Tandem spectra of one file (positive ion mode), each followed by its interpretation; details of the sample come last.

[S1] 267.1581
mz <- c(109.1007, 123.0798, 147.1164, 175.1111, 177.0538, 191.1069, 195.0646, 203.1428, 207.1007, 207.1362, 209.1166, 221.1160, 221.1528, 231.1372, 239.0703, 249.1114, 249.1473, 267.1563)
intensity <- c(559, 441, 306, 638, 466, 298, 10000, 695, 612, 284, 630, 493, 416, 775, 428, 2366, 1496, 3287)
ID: Composition C15H23O4+; not identified further. Elutes at 314 s.
Peak formulas, by exact mass: 267.1563: C15H23O4+ (precursor); 249.1473: C15H21O3+; 231.1372: C15H19O2+; 221.1528: C14H21O2+; 221.1160: C13H17O3+; 209.1166: C12H17O3+; 207.1007: C12H15O3+; 203.1428: C14H19O+; 195.0646: C10H11O4+; 175.1111: C12H15O+; 123.0798: C8H11O+; 109.1007: C8H13+

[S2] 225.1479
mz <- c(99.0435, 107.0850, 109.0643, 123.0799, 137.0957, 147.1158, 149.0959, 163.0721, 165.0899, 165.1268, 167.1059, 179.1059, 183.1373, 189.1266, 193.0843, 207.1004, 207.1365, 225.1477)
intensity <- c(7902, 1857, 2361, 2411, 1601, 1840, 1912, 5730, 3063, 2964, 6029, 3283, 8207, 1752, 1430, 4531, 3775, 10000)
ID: Composition C13H21O3+; not identified further. Elutes at 281 s.
Peak formulas, by exact mass: 225.1477: C13H21O3+ (precursor); 207.1365: C13H19O2+; 189.1266: C13H17O+; 183.1373: C11H19O2+; 179.1059: C11H15O2+; 167.1059: C10H15O2+; 165.1268: C11H17O+; 165.0899: C10H13O2+; 149.0959: C10H13O+; 147.1158: C11H15+; 137.0957: C9H13O+; 123.0799: C8H11O+; 109.0643: C7H9O+; 107.0850: C8H11+; 99.0435: C5H7O2+

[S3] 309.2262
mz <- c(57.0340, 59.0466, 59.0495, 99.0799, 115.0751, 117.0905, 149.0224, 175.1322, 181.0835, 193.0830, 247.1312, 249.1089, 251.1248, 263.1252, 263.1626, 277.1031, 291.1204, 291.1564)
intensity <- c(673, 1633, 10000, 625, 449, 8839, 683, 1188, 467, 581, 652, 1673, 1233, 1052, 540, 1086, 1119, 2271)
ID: Ion C15H33O6+, likely [M+H]+ of C15H32O6; structure open. Elutes at 297 s.
Peak formulas, by exact mass: 175.1322: C9H19O3+; 117.0905: C6H13O2+; 115.0751: C6H11O2+; 99.0799: C6H11O+; 59.0495: C3H7O+; 57.0340: C3H5O+
Ranked candidates for C15H32O6 [M+H]+: 0.30 PPG (5), CC(O)COC(C)COC(C)COC(C)COC(C)CO; 0.06 CC(O)COCC(C)OC(C)COCC(C)OC(C)CO; 0.05 CC(O)COC(C)COCC(C)OCC(C)OCC(C)O; 0.59 something else

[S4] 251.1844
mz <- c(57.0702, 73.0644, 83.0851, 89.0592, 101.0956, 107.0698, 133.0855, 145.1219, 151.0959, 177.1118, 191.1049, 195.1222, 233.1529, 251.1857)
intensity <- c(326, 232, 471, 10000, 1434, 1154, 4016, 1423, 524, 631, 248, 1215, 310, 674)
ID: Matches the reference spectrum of Tetraethyleneglycol monobutyl ether. Formula C12H26O5, ion [M+H]+, structure CCCCOCCOCCOCCOCCO. Elutes at 305 s.
Peak formulas, by exact mass: 251.1857: C12H27O5+ (precursor); 195.1222: C8H19O5+ (*OCCOCCOCCOCCO); 177.1118: C8H17O4+ (*CCOCCOCCOCCO); 151.0959: C6H15O4+ (*OCCOCCOCCO); 145.1219: C8H17O2+ (*CCOCCOCCCC); 133.0855: C6H13O3+ (*CCOCCOCCO); 107.0698: C4H11O3+ (*OCCOCCO); 101.0956: C6H13O+ (*CCOCCCC); 89.0592: C4H9O2+ (*CCOCCO); 83.0851: C6H11+; 73.0644: C4H9O+ (*OCCCC); 57.0702: C4H9+ (*CCCC)

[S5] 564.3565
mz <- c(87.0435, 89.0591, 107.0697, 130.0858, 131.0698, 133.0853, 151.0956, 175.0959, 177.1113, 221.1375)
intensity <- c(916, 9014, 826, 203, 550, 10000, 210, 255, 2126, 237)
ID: Tentative: dodecaethylene glycol (C24H50O13, [M+NH4]+), O(CCOCCO)CCOCCOCCOCCOCCOCCOCCOCCOCCOCCO, or a close isomer. Elutes at 240 s.
Peak formulas, by exact mass: 221.1375: C10H21O5+; 177.1113: C8H17O4+; 175.0959: C8H15O4+; 133.0853: C6H13O3+; 131.0698: C6H11O3+; 89.0591: C4H9O2+; 87.0435: C4H7O2+

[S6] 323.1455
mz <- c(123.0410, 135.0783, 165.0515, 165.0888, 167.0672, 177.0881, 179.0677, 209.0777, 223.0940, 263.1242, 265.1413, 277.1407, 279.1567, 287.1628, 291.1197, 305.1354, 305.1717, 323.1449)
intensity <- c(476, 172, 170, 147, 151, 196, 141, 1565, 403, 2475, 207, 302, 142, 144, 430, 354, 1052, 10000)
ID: Ion C15H24NaO6+, likely [M+Na]+ of C15H24O6; structure open. Elutes at 333 s.
Peak formulas, by exact mass: 323.1449: C15H24NaO6+ (precursor); 305.1354: C15H22NaO5+; 291.1197: C14H20NaO5+; 277.1407: C14H22NaO4+; 263.1242: C13H20NaO4+; 223.0940: C10H16NaO4+; 209.0777: C9H14NaO4+; 179.0677: C8H12NaO3+; 177.0881: C9H14NaO2+; 167.0672: C7H12NaO3+; 165.0888: C8H14NaO2+; 165.0515: C7H10NaO3+; 135.0783: C7H12NaO+; 123.0410: C5H8NaO2+

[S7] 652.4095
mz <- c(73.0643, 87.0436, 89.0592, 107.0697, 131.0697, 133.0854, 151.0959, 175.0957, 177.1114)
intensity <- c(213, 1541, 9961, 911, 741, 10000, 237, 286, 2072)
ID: Formula C28H58O15, ion [M+NH4]+. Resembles HO-PEG14-OH (OCCOCCOCCOCCOCCOCCOCCOCCOCCOCCOCCOCCOCCOCCO) but not peak for peak; possibly an isomer. Elutes at 256 s.
Peak formulas, by exact mass: 177.1114: C8H17O4+; 175.0957: C8H15O4+; 133.0854: C6H13O3+; 131.0697: C6H11O3+; 89.0592: C4H9O2+; 87.0436: C4H7O2+; 73.0643: C4H9O+

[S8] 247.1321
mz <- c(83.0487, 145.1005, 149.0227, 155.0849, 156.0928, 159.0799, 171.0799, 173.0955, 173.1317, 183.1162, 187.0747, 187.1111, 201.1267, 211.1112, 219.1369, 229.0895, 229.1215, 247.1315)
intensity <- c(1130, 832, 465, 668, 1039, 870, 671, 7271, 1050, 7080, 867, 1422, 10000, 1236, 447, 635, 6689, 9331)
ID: Composition C15H19O3+; not identified further. Likely class: Prenol lipids. Elutes at 307 s.
Peak formulas, by exact mass: 247.1315: C15H19O3+ (precursor); 229.1215: C15H17O2+; 219.1369: C14H19O2+; 211.1112: C15H15O+; 201.1267: C14H17O+; 187.1111: C13H15O+; 187.0747: C12H11O2+; 183.1162: C14H15+; 173.1317: C13H17+; 173.0955: C12H13O+; 171.0799: C12H11O+; 159.0799: C11H11O+; 156.0928: C12H12+•; 155.0849: C12H11+; 149.0227: C8H5O3+; 145.1005: C11H13+; 83.0487: C5H7O+

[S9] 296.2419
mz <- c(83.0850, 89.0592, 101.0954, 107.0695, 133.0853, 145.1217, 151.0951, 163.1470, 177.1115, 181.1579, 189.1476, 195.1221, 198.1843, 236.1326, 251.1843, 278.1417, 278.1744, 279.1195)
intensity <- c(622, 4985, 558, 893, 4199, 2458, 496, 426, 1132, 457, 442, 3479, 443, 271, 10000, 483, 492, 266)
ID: Ion C14H34NO5+, likely [M+NH4]+ of C14H30O5; structure open. Elutes at 305 s.
Peak formulas, by exact mass: 251.1843: C12H27O5+; 198.1843: C12H24NO+; 195.1221: C8H19O5+; 181.1579: C12H21O+; 163.1470: C12H19+; 151.0951: C6H15O4+; 145.1217: C8H17O2+; 133.0853: C6H13O3+; 107.0695: C4H11O3+; 101.0954: C6H13O+; 89.0592: C4H9O2+; 83.0850: C6H11+
Ranked candidates for C14H30O5 [M+NH4]+: 0.36 1-[2-[2-[2-(2-ethoxyethoxy)ethoxy]ethoxy]ethoxy]butane, CCCCOCCOCCOCCOCCOCC; 0.64 something else

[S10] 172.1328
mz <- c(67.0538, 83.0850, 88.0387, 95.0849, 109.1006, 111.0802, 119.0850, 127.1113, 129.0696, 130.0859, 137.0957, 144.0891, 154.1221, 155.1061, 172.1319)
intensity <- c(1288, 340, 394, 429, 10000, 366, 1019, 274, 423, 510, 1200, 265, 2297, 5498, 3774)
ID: Composition C9H18NO2+; not identified further. Elutes at 308 s.
Peak formulas, by exact mass: 172.1319: C9H18NO2+ (precursor); 155.1061: C9H15O2+; 154.1221: C9H16NO+; 137.0957: C9H13O+; 130.0859: C6H12NO2+; 119.0850: C9H11+; 109.1006: C8H13+; 95.0849: C7H11+; 67.0538: C5H7+

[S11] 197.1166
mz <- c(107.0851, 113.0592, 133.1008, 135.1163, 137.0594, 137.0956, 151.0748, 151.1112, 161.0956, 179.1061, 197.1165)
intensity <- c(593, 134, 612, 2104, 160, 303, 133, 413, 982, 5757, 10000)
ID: Level 2: Loliolide | C11H16O3 | [M+H]+ | CC1(C)CC(O)CC2(C)OC(=O)C=C12. Elutes at 259 s.
Peak formulas, by exact mass: 197.1165: C11H17O3+ (precursor); 179.1061: C11H15O2+; 161.0956: C11H13O+; 151.1112: C10H15O+; 151.0748: C9H11O2+; 137.0956: C9H13O+; 137.0594: C8H9O2+; 135.1163: C10H15+; 133.1008: C10H13+; 113.0592: C6H9O2+; 107.0851: C8H11+

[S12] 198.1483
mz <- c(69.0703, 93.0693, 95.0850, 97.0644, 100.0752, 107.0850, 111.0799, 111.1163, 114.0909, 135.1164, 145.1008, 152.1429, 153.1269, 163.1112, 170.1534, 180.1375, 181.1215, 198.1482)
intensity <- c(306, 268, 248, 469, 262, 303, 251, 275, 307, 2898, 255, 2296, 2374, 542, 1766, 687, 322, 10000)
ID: Composition C11H20NO2+; not identified further. Elutes at 303 s.
Peak formulas, by exact mass: 198.1482: C11H20NO2+ (precursor); 181.1215: C11H17O2+; 180.1375: C11H18NO+; 170.1534: C10H20NO+; 163.1112: C11H15O+; 153.1269: C10H17O+; 152.1429: C10H18N+; 145.1008: C11H13+; 135.1164: C10H15+; 114.0909: C6H12NO+; 111.1163: C8H15+; 111.0799: C7H11O+; 107.0850: C8H11+; 100.0752: C5H10NO+; 97.0644: C6H9O+; 95.0850: C7H11+; 93.0693: C7H9+; 69.0703: C5H9+

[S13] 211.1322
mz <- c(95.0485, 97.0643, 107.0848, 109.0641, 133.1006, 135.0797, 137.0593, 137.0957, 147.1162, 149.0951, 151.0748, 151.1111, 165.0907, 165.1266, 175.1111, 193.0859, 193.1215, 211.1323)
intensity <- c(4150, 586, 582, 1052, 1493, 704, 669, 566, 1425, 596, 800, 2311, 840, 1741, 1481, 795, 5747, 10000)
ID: Ion C12H19O3+, likely [M+H]+ of C12H18O3; structure open. Elutes at 298 s.
Peak formulas, by exact mass: 211.1323: C12H19O3+ (precursor); 193.1215: C12H17O2+; 175.1111: C12H15O+; 165.1266: C11H17O+; 165.0907: C10H13O2+; 151.1111: C10H15O+; 151.0748: C9H11O2+; 149.0951: C10H13O+; 147.1162: C11H15+; 137.0957: C9H13O+; 137.0593: C8H9O2+; 135.0797: C9H11O+; 133.1006: C10H13+; 109.0641: C7H9O+; 107.0848: C8H11+; 97.0643: C6H9O+; 95.0485: C6H7O+

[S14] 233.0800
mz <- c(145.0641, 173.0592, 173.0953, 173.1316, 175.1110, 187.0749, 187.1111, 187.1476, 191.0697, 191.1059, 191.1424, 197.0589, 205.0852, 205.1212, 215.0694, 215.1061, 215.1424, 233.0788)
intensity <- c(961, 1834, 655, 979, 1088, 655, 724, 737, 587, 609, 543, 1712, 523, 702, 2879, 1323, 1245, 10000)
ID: Composition C13H13O4+; not identified further. Elutes at 344 s.
Peak formulas, by exact mass: 233.0788: C13H13O4+ (precursor); 215.0694: C13H11O3+; 205.0852: C12H13O3+; 197.0589: C13H9O2+; 191.0697: C11H11O3+; 187.0749: C12H11O2+; 173.0592: C11H9O2+; 145.0641: C10H9O+

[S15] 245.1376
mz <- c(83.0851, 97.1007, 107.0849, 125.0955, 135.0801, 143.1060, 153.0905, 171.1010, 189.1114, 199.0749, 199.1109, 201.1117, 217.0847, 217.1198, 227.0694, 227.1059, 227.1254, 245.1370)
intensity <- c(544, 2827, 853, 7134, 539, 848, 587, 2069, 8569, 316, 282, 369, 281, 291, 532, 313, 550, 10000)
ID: Composition C12H21O5+; not identified further. Elutes at 261 s.
Peak formulas, by exact mass: 245.1370: C12H21O5+ (precursor); 201.1117: C10H17O4+; 189.1114: C9H17O4+; 171.1010: C9H15O3+; 153.0905: C9H13O2+; 143.1060: C8H15O2+; 135.0801: C9H11O+; 125.0955: C8H13O+; 107.0849: C8H11+; 97.1007: C7H13+; 83.0851: C6H11+

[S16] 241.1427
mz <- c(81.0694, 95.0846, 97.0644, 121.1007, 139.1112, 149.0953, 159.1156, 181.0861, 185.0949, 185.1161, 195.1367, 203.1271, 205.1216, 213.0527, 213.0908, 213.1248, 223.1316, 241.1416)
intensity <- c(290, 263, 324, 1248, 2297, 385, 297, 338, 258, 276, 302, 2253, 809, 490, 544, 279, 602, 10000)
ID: Tentative composition C13H21O4+. Elutes at 300 s.
Peak formulas, by exact mass: 241.1416: C13H21O4+ (precursor); 223.1316: C13H19O3+; 205.1216: C13H17O2+; 203.1271: C10H19O4+; 195.1367: C12H19O2+; 185.1161: C10H17O3+; 181.0861: C10H13O3+; 159.1156: C12H15+; 149.0953: C10H13O+; 139.1112: C9H15O+; 121.1007: C9H13+; 97.0644: C6H9O+; 95.0846: C7H11+; 81.0694: C6H9+

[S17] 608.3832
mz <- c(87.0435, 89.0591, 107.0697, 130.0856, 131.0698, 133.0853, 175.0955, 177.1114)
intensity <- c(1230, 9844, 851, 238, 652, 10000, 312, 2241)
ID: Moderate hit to HO-PEG13-OH, OCCOCCOCCOCCOCCOCCOCCOCCOCCOCCOCCOCCOCCO; C26H54O14 as [M+NH4]+. The formula is firmer than the structure. Elutes at 250 s.
Peak formulas, by exact mass: 177.1114: C8H17O4+; 133.0853: C6H13O3+; 89.0591: C4H9O2+; 87.0435: C4H7O2+

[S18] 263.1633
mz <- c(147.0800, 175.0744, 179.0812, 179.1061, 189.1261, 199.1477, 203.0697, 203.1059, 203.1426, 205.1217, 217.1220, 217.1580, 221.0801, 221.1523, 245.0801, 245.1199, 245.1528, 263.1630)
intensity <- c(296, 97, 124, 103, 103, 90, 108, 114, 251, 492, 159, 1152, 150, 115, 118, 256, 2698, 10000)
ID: Composition C16H23O3+; not identified further. Elutes at 323 s.
Peak formulas, by exact mass: 263.1630: C16H23O3+ (precursor); 245.1528: C16H21O2+; 221.1523: C14H21O2+; 217.1580: C15H21O+; 217.1220: C14H17O2+; 205.1217: C13H17O2+; 203.1426: C14H19O+; 203.1059: C13H15O2+; 147.0800: C10H11O+

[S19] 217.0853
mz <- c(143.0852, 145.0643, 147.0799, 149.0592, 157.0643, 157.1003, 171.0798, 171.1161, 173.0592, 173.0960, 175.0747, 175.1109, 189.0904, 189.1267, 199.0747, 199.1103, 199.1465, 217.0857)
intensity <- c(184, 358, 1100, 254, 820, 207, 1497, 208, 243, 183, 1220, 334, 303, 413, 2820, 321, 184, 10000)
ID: Composition C13H13O3+; not identified further. Elutes at 310 s.
Peak formulas, by exact mass: 217.0857: C13H13O3+ (precursor); 199.0747: C13H11O2+; 189.0904: C12H13O2+; 175.0747: C11H11O2+; 173.0960: C12H13O+; 173.0592: C11H9O2+; 171.0798: C12H11O+; 157.0643: C11H9O+; 149.0592: C9H9O2+; 147.0799: C10H11O+; 145.0643: C10H9O+; 143.0852: C11H11+

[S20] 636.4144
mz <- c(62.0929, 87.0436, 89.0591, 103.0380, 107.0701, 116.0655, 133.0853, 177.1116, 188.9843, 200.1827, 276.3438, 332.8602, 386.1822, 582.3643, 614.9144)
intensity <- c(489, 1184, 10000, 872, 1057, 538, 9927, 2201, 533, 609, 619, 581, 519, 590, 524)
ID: Ion C28H62NO14+, likely [M+NH4]+ of C28H58O14; structure open. Elutes at 251 s.
Peak formulas, by exact mass: 177.1116: C8H17O4+; 133.0853: C6H13O3+; 107.0701: C4H11O3+; 103.0380: C4H7O3+; 89.0591: C4H9O2+; 87.0436: C4H7O2+
Ranked candidates for C28H58O14 [M+NH4]+: 0.19 CCOCCOCCOCCOCCOCCOCCOCCOCCOCCOCCOCCOCCOCCO; 0.13 OCCOCCOCCOCCOCCOCCOCCCCOCCOCCOCCOCCOCCOCCO (in silico); 0.68 something else

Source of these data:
Source given for the study: environmental samples
MS platform: LTQ Orbitrap Elite
Run details: material: sea spray aerosol on filter
Dataset: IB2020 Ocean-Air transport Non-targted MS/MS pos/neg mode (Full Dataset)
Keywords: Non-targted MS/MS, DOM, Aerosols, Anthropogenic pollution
